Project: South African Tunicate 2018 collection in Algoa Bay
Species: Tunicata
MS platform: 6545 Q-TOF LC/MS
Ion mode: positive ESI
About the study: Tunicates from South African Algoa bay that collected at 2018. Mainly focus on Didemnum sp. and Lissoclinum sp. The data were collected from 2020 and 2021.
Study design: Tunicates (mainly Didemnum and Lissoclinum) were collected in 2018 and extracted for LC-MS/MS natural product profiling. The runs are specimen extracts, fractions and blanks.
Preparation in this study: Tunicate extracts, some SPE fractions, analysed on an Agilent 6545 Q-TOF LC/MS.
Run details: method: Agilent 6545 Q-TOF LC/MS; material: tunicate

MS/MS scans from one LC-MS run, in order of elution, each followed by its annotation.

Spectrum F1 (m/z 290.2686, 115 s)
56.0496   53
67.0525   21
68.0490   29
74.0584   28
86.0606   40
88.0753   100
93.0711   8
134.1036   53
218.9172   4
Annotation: C16H36NO3+; most likely C16H35NO3 as [M+H]+. No structure assigned.
Peak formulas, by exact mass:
88.0753: C4H10NO+
86.0606: C4H8NO+
68.0490: C4H6N+
56.0496: C3H6N+
Chance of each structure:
16-hydroxypalmitic acid, O=C(O)CCCCCCCCCCCCCCCO as [M+NH4]+ (0.15)
2-[decyl-[2-(2-hydroxyethoxy)ethyl]amino]ethanol, CCCCCCCCCCN(CCO)CCOCCO as [M+H]+ (0.06)
2-[2-hydroxyethyl(3-nonoxypropyl)amino]ethanol, CCCCCCCCCOCCCN(CCO)CCO as [M+H]+ (0.05)
something else (0.74)

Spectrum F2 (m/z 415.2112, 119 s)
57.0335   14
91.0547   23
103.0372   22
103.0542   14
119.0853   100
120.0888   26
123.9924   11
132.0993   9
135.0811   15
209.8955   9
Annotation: Composition C24H31O6+; not identified further.
Peak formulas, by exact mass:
135.0811: C9H11O+
119.0853: C9H11+
103.0542: C8H7+
91.0547: C7H7+
57.0335: C3H5O+

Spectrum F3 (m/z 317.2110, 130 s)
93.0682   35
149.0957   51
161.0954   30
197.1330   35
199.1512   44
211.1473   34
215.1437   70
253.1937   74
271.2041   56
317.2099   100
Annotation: Composition C20H29O3+; not identified further.
Peak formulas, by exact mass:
317.2099: C20H29O3+ precursor
271.2041: C19H27O+ loss of CH2O2
253.1937: C19H25+ loss of CH2O2 + H2O
215.1437: C15H19O+
211.1473: C16H19+
197.1330: C15H17+
161.0954: C11H13O+
149.0957: C10H13O+
